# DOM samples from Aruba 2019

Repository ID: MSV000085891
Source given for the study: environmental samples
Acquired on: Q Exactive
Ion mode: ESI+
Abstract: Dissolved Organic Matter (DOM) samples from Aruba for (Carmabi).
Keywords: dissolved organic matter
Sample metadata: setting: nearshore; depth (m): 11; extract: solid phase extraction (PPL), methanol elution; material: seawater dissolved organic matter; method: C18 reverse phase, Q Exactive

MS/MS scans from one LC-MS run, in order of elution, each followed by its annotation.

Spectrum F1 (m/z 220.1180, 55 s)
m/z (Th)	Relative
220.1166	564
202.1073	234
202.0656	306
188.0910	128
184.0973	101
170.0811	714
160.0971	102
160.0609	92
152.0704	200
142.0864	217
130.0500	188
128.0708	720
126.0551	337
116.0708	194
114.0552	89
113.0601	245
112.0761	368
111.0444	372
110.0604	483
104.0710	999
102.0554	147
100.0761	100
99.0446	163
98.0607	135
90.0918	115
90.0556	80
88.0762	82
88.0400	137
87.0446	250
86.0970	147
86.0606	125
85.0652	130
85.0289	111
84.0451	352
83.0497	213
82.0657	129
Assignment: Ion C9H18NO5+, likely [M+H]+ of C9H17NO5; structure open. Likely class: Organooxygen compounds.

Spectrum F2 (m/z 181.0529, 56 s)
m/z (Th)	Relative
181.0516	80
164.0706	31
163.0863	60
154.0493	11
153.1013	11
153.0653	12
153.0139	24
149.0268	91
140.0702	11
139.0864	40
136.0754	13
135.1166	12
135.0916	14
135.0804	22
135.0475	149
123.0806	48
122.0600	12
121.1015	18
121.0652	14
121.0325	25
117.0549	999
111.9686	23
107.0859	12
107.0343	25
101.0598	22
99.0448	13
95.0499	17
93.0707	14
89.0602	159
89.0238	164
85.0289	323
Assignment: Ion C6H13O4S+, likely [M+H]+ of C6H12O4S; structure open.

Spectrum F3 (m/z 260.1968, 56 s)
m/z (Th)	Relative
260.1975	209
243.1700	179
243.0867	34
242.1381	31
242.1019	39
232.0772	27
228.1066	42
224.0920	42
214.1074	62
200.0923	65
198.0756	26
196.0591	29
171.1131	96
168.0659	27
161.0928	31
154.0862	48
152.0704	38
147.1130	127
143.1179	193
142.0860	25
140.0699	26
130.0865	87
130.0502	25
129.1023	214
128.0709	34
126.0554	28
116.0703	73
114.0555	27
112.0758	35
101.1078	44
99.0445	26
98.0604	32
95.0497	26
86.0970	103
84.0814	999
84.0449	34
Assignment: C12H25N3O3, [M+H]+: H-Lys-Leu-OH or an isomer (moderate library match). CC(C)CC(NC(=O)C(N)CCCCN)C(=O)O The isomer Lysyl-Isoleucine (CCC(C)C(NC(=O)C(N)CCCCN)C(=O)O) fits about as well. Belongs to Organic acids and derivatives > Carboxylic acids and derivatives.

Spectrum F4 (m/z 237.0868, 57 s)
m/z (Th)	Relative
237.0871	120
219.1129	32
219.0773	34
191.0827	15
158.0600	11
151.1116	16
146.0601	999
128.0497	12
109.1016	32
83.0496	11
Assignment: Ion formula C11H13N2O4+; adduct and structure open.
Candidates for C11H12N2O4 [M+H]+, with the chance of each: 3-(3-hydroxy-2-oxo-2,3-dihydro-1H-indol-3-yl)-alanine, NC(CC1(O)C(=O)Nc2ccccc21)C(=O)O (0.34) | O=C(O)C(Cc1c[nH]c2ccc(O)cc12)NO (0.06) | Formylkynurenine, NC(CC(=O)c1ccccc1NC=O)C(=O)O (0.04) | none of these (0.56)

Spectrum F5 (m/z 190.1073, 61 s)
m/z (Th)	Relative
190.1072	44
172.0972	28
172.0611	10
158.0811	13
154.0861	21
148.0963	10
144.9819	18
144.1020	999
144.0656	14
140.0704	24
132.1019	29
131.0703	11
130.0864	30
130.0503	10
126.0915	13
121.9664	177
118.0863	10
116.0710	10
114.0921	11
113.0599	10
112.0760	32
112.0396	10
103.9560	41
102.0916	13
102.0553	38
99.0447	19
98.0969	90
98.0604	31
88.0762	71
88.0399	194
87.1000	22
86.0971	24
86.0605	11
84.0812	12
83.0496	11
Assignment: Level 3: related to the [M+H]+ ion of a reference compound, CC(C)C(NC(CO)C(=O)O)C(=O)O, with -O (-15.9949 Da). Ion C8H16NO4+, neutral C8H15NO4. The formula is firmer than the structure.

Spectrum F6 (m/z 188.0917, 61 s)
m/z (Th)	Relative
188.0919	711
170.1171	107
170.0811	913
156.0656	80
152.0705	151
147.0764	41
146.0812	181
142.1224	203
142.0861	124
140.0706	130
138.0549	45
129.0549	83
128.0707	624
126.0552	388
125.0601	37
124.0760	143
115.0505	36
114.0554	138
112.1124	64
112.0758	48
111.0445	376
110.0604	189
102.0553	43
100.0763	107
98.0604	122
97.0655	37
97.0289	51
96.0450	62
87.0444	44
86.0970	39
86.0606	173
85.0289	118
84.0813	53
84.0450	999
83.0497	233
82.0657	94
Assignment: Ion formula C8H14NO4+; adduct and structure open. Likely class: Organooxygen compounds.

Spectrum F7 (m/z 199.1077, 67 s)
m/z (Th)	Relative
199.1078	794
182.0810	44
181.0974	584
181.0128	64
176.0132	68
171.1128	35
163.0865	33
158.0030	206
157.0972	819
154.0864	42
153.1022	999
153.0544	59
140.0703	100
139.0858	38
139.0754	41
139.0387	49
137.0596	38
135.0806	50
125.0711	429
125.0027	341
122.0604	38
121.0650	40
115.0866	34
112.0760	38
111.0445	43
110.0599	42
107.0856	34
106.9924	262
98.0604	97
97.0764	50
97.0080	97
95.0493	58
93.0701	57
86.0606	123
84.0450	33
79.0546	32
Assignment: Ion formula C9H15N2O3+; adduct and structure open.

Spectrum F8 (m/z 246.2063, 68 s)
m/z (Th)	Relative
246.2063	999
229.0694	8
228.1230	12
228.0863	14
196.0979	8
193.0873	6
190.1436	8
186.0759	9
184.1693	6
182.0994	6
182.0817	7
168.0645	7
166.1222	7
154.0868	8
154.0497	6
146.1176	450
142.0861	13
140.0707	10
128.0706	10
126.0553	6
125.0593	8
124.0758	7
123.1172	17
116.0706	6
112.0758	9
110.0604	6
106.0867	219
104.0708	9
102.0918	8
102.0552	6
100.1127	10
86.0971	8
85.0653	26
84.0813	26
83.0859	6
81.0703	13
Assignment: Ion C13H28NO3+, likely [M+H]+ of C13H27NO3; structure open.
Candidates for C13H27NO3 [M+H]+, with the chance of each: CC1(C)CC(O)CC(C)(C)N1CCOCCO (in silico) (0.17) | CC(C)(O)CON1C(C)(C)CC(O)CC1(C)C (0.09) | none of these (0.74)

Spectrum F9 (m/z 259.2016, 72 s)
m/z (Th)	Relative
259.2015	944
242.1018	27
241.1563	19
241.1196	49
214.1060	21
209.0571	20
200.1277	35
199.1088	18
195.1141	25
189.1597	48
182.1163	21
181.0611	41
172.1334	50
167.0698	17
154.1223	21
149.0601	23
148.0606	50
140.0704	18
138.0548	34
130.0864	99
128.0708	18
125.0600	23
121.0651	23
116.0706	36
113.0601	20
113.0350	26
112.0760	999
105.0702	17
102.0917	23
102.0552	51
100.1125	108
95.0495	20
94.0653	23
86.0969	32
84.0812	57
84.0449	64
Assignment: Ion formula C13H27N2O3+; adduct and structure open.

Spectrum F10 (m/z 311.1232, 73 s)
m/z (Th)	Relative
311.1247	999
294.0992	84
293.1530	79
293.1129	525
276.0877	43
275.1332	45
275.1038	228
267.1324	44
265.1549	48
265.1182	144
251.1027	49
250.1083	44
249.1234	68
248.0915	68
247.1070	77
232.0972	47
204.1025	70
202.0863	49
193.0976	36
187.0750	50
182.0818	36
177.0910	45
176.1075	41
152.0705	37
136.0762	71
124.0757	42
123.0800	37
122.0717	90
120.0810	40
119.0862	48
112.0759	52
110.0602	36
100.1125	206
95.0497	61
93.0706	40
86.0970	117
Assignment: Ion formula C14H19N2O6+; adduct and structure open.

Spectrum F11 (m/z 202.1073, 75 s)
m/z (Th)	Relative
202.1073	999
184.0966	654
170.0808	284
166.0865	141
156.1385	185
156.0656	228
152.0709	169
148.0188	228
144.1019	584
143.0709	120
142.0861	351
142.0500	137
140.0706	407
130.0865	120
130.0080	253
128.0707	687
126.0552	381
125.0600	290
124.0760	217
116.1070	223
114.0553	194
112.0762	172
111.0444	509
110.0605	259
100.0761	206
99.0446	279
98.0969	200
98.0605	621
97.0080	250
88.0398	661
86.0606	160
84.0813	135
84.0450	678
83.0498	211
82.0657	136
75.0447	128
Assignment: Ion formula C9H16NO4+; adduct and structure open.

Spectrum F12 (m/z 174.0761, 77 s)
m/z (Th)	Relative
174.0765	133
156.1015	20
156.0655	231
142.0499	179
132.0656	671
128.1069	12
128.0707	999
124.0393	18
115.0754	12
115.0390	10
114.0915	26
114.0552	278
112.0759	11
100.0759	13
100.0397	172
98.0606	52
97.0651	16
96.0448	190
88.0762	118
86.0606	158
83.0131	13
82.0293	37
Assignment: Ion C7H12NO4+, likely [M+H]+ of C7H11NO4; structure open. Likely class: Carboxylic acids and derivatives.
